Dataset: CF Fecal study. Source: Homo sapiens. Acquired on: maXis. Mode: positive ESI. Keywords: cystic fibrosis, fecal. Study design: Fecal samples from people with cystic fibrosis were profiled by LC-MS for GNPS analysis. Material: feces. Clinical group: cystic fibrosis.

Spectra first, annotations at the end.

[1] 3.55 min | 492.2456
ABUNDANT (40-100%) | 159.1124 [C7H15N2O2+] 188.0708 [C11H10NO2+] 234.1336 306.1455 [C15H20N3O4+ (C8H14N2O3 lost)]
LESS ABUNDANT (10-40%) | 187.1071 [C8H15N2O3+] 205.0972 [C11H13N2O2+] 288.1552 [C12H22N3O5+] 307.1481 375.2115 [C17H31N2O7+ (C6H3N3 lost)] 492.2443 [precursor]
[2] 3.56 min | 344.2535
ABUNDANT (40-100%) | 199.1802 [C11H23N2O+ (C6H11NO3 lost)] 227.1758 [C12H23N2O2+ (C5H11NO2 lost)]
LESS ABUNDANT (10-40%) | 120.0797 [C8H10N+] 185.1637 [C10H21N2O+ (C7H13NO3 lost)] 200.1811 213.1588 [C11H21N2O2+ (C6H13NO2 lost)] 229.1533 [C11H21N2O3+ (C6H13NO lost)] 231.1681
LOW ABUNDANCE (0-10%) | 204.0649 313.1369
[3] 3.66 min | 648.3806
ABUNDANT (40-100%) | 631.3536 [C28H55O15+ (NH3 lost)] 648.3795 [precursor]
LESS ABUNDANT (10-40%) | 133.0859 [C6H13O3+] 155.0697 [C8H11O3+] 632.3570
LOW ABUNDANCE (0-10%) | 99.0431 [C5H7O2+] 111.0446 [C6H7O2+] 125.0604 [C7H9O2+] 177.1105 633.3574
[4] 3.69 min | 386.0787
ABUNDANT (40-100%) | 386.0790 [precursor]
LESS ABUNDANT (10-40%) | 136.0763 151.0501 [C7H7N2O2+] 236.0354 [C9H9F3NOS+ (C7H6N2O2 lost)]
LOW ABUNDANCE (0-10%) | 133.0392 [C7H5N2O+] 182.0137 204.0629 205.0714 [C9H10F3NO+•] 237.0380 353.0970 [C16H14F3N3O3+•]
[5] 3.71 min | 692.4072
ABUNDANT (40-100%) | 675.3807 [C30H59O16+ (NH3 lost)] 692.4059 [precursor]
LESS ABUNDANT (10-40%) | 133.0858 [C6H13O3+] 676.3812
LOW ABUNDANCE (0-10%) | 99.0446 [C5H7O2+] 111.0442 [C6H7O2+] 125.0589 [C7H9O2+] 155.0703 [C8H11O3+] 173.0821 177.1116 [C8H17O4+]
[6] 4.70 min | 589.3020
ABUNDANT (40-100%) | 589.3024 [precursor]
LESS ABUNDANT (10-40%) | 133.0858 177.1124 333.1833 346.1917 [C22H24N3O+] 348.2062 [C22H26N3O+] 406.2111 [C24H28N3O3+ (C9H13NO3 lost)] 464.2176 [C26H30N3O5+ (C7H11NO lost)] 465.2223 466.2299
[7] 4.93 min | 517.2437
ABUNDANT (40-100%) | 185.0961 [C13H13O+] 245.1178 [C15H17O3+] 397.2006 [C24H29O5+ (C4H8O4 lost)] 421.2009 [C26H29O5+ (C2H8O4 lost)] 439.2108 [C26H31O6+ (C2H6O3 lost)] 517.2433 [precursor]
LESS ABUNDANT (10-40%) | 351.1953 [C23H27O3+ (C5H10O6 lost)] 379.1887 [C24H27O4+ (C4H10O5 lost)] 415.2115 [C24H31O6+ (C4H6O3 lost)] 457.2212 [C26H33O7+ (C2H4O2 lost)]
[8] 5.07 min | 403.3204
ABUNDANT (40-100%) | 385.3103 [C26H41O2+ (H2O lost)]
LESS ABUNDANT (10-40%) | 145.1005 [C11H13+] 147.1158 [C11H15+] 159.1158 [C12H15+] 349.2862 367.3011 [C26H39O+ (2 H2O lost)] 386.3134 403.3190 [precursor]
LOW ABUNDANCE (0-10%) | 227.1785 [C17H23+ (C9H20O3 lost)] 401.3584
[9] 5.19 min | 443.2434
ABUNDANT (40-100%) | 443.2428 [precursor]
LESS ABUNDANT (10-40%) | 389.2109 [C26H29O3+ (3 H2O lost)] 407.2206 [C26H31O4+ (2 H2O lost)] 425.2320 [C26H33O5+ (H2O lost)]
LOW ABUNDANCE (0-10%) | 95.0490 [C6H7O+] 181.1014 [C14H13+] 223.1096 379.2239 408.2234 441.2762
[10] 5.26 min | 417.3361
ABUNDANT (40-100%) | 381.3147 [C27H41O+ (2 H2O lost)] 399.3245 [C27H43O2+ (H2O lost)]
LESS ABUNDANT (10-40%) | 105.0688 133.1008 [C10H13+] 145.1003 [C11H13+] 159.1166 [C12H15+] 213.1644 [C16H21+] 382.3174 400.3268 417.3351 [precursor]
[11] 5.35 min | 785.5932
ABUNDANT (40-100%) | 357.2798 [C24H37O2+]
LESS ABUNDANT (10-40%) | 358.2823 375.2896 [C24H39O3+]
LOW ABUNDANCE (0-10%) | 339.2679 [C24H35O+] 355.2627 [C24H35O2+] 373.2737 [C24H37O3+] 376.2931
[12] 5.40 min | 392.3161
ABUNDANT (40-100%) | 356.2955 [C24H38NO+ (2 H2O lost)]
LESS ABUNDANT (10-40%) | 339.2681 [C24H35O+ (2 H2O + NH3 lost)] 357.2979 374.3040
LOW ABUNDANCE (0-10%) | 135.1172 [C10H15+] 147.1165 [C11H15+] 159.1165 [C12H15+] 215.1790 [C16H23+ (C8H19NO3 lost)] 321.2569 [C24H33+ (H9NO3 lost)] 340.2709
[13] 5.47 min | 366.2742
ABUNDANT (40-100%) | 110.0718 [C5H8N3+] 156.0763 [C6H10N3O2+] 366.2756 [precursor]
LESS ABUNDANT (10-40%) | 320.2692 [C19H34N3O+ (CH2O2 lost)]
LOW ABUNDANCE (0-10%) | 157.0810 161.1327 [C12H17+] 348.2647 [C20H34N3O2+ (H2O lost)]
[14] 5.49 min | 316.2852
ABUNDANT (40-100%) | 316.2847 [precursor]
LESS ABUNDANT (10-40%) | 280.2633 [C18H34NO+ (2 H2O lost)] 298.2737 [C18H36NO2+ (H2O lost)]
LOW ABUNDANCE (0-10%) | 60.0502 95.0858 [C7H11+] 105.0717 121.0982 262.2531 [C18H32N+ (3 H2O lost)] 281.2650 299.2749
[15] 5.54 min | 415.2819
ABUNDANT (40-100%) | 357.2785 [C24H37O2+ (H3NaO2 lost)] 415.2814 [precursor]
LESS ABUNDANT (10-40%) | 147.1166 [C11H15+] 201.1611 243.2104 [C18H27+ (C6H13NaO4 lost)] 358.2828 413.2664
LOW ABUNDANCE (0-10%) | 135.1150 161.1335 397.2744
[16] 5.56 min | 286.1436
ABUNDANT (40-100%) | 201.0552 [C12H9O3+ from *C(=O)C=CC=Cc1ccc2c(c1)OCO2] 286.1438 [precursor]
LESS ABUNDANT (10-40%) | 115.0534 [C9H7+ (C8H13NO3 lost)] 135.0440 [C8H7O2+ (C9H13NO lost)] 143.0483 [C10H7O+ (C7H13NO2 lost)] 171.0453 173.0596 [C11H9O2+ from *C=CC=Cc1ccc2c(c1)OCO2]
LOW ABUNDANCE (0-10%) | 151.0975 159.0430 [C10H7O2+ (C7H13NO lost)] 202.0590
[17] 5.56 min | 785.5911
ABUNDANT (40-100%) | 357.2804 [C24H37O2+] 375.2906 [C24H39O3+]
LESS ABUNDANT (10-40%) | 339.2686 [C24H35O+] 358.2827 376.2925
LOW ABUNDANCE (0-10%) | 391.2840 [C24H39O4+]
[18] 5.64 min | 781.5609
ABUNDANT (40-100%) | 309.2568 [C23H33+] 391.2842 [C24H39O4+]
LESS ABUNDANT (10-40%) | 337.2522 [C24H33O+] 355.2628 [C24H35O2+] 356.2669 373.2748 [C24H37O3+] 392.2869
LOW ABUNDANCE (0-10%) | 145.1023 310.2615 374.2751
[19] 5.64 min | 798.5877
ABUNDANT (40-100%) | 309.2566 [C23H33+] 355.2614 [C24H35O2+] 373.2718 [C24H37O3+] 391.2843 [C24H39O4+] 392.2872 408.3097 [C24H42NO4+] 413.2650
LESS ABUNDANT (10-40%) | 337.2512 [C24H33O+] 356.2665 374.2735
[20] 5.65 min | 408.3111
ABUNDANT (40-100%) | 309.2566 [C23H33+ (CH9NO4 lost)] 355.2621 [C24H35O2+ (2 H2O + NH3 lost)] 373.2728 [C24H37O3+ (H2O + NH3 lost)] 391.2828 [C24H39O4+ (NH3 lost)]
LESS ABUNDANT (10-40%) | 145.1003 [C11H13+] 147.1172 [C11H15+] 215.1794 [C16H23+ (C8H19NO4 lost)] 356.2633 357.2759 374.2754

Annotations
1 (492.2456): Likely formula C23H33N5O7 ([M+H]+, ion C23H34N5O7+). Confidence 0.99.
Chance of each structure for C23H33N5O7 [M+H]+: CC(C)C(NC(=O)C(N)CO)C(=O)NC(C(=O)NC(Cc1c[nH]c2ccccc12)C(=O)O)C(C)O (in silico) (0.13); CC(C)C(NC(=O)C(N)CO)C(=O)NC(CCO)C(=O)NC(Cc1c[nH]c2ccccc12)C(=O)O (in silico) (0.04); not listed (0.83)
2 (344.2535): Likely formula C17H33N3O4 ([M+H]+, ion C17H34N3O4+).
Chance of each structure for C17H33N3O4 [M+H]+: Leu-Leu-Val, CC(C)CC(N)C(=O)NC(CC(C)C)C(=O)NC(C(=O)O)C(C)C (0.05); Ile-Ile-Val, CCC(C)C(N)C(=O)NC(C(=O)NC(C(=O)O)C(C)C)C(C)CC (0.05); Ile-Leu-Val, CCC(C)C(N)C(=O)NC(CC(C)C)C(=O)NC(C(=O)O)C(C)C (0.04); Leu-Ile-Val, CCC(C)C(NC(=O)C(N)CC(C)C)C(=O)NC(C(=O)O)C(C)C (0.03); not listed (0.83)
3 (648.3806): Likely formula C28H54O15 ([M+NH4]+, ion C28H58NO15+).
Chance of each structure for C28H54O15 [M+NH4]+: OCCOCCOCCOCCOCCOCCOC1COC2C(OCCOCCOCCOCCOCCO)COC12 (in silico) (0.08); O=C(O)CCCCC(=O)OCCOCCOCCOCCOCCOCCOCCOCCOCCOCCOCCO (0.05); not listed (0.87)
4 (386.0787): Likely formula C16H14F3N3O3S ([M+H]+, ion C16H15F3N3O3S+). Confidence 0.98.
Chance of each structure for C16H14F3N3O3S [M+H]+: Cc1c(OCC(F)(F)F)ccnc1CS(=O)c1nc2ccc(O)cc2[nH]1 (0.15); Cc1c(OCC(F)(F)F)ccnc1CSc1nc2c(O)cc(O)cc2[nH]1 (in silico) (0.08); not listed (0.77)
5 (692.4072): Likely formula C30H58O16 ([M+NH4]+, ion C30H62NO16+). Confidence 0.91.
Chance of each structure for C30H58O16 [M+NH4]+: OCCOCCOCCOCCOCCOCCOC1COC2C(OCCOCCOCCOCCOCCOCCO)COC12 (in silico) (0.08); O=C(O)CCCCC(=O)OCCOCCOCCOCCOCCOCCOCCOCCOCCOCCOCCOCCO (0.04); O=C(CCCCC(=O)OCCOCCOCCOCCOCCOCCO)OCCOCCOCCOCCOCCOCCO (in silico) (0.03); not listed (0.85)
6 (589.3020): Likely formula C33H40N4O6 ([M+H]+, ion C33H41N4O6+).
7 (517.2437): Likely formula C28H36O9 ([M+H]+, ion C28H37O9+). Confidence 0.94.
8 (403.3204): Composition C26H43O3+; not identified further. Likely class: Steroids and steroid derivatives. Confidence 1.00.
9 (443.2434): Composition C26H35O6+; not identified further.
Chance of each structure for C26H34O6 [M+H]+: CC1(C)C(=O)C=CC2(C)C1CC(O)C1(C)C2CCC2(C)C(C3=CC(=O)OC3O)CC(=O)C21 (0.15); CC1(C)C(=O)C=CC2(C)C1CC(O)C1(C)C2CCC2(C)C(C3=CC(O)OC3=O)CC(=O)C21 (0.05); not listed (0.80)
10 (417.3361): Composition C27H45O3+; not identified further. Likely class: Steroids and steroid derivatives.
11 (785.5932): Composition C48H81O8+; not identified further. Likely class: Steroids and steroid derivatives.
12 (392.3161): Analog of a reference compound (CC(CCC(=O)O)C1CCC2C3CCC4C(O)C(O)CCC4(C)C3CCC12C); mass difference -0.9840, +HN -O. So [M+H]+ of C24H41NO3. Treat the relationship as a lead only.
13 (366.2742): Likely formula C20H35N3O3 ([M+H]+, ion C20H36N3O3+). Likely class: Carboxylic acids and derivatives.
Chance of each structure for C20H35N3O3 [M+H]+: C14:0 N-Acyl Histidine, CCCCCCCCCCCCCC(=O)NC(Cc1cnc[nH]1)C(=O)O (0.14); not listed (0.86)
14 (316.2852): Composition C18H38NO3+; not identified further. Confidence 0.98.
15 (415.2819): Tentative: ChenoDeoxyCholic acid (C24H40O4, [M+Na]+), CC(CCC(=O)O)C1CCC2C3C(O)CC4CC(O)CCC4(C)C3CCC12C, or a close isomer. The isomer Isodeoxycholic acid (CC(CCC(=O)O)C1CCC2C3C(O)CC4CCCCC4(C)C3CC(O)C12C) fits about as well.
16 (286.1436): Piperine, C17H19NO3, [M+H]+, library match (level 2). SMILES O=C(C=CC=Cc1ccc2c(c1)OCO2)N1CCCCC1 No standard was run, so an isomer is possible.
17 (785.5911): Composition C48H81O8+; not identified further. Confidence 1.00.
18 (781.5609): Composition C48H77O8+; not identified further. Confidence 1.00.
19 (798.5877): Composition C48H80NO8+; not identified further. This ion alone may not settle the call. Confidence 0.91.
20 (408.3111): Composition C24H42NO4+; not identified further. Confidence 1.00.
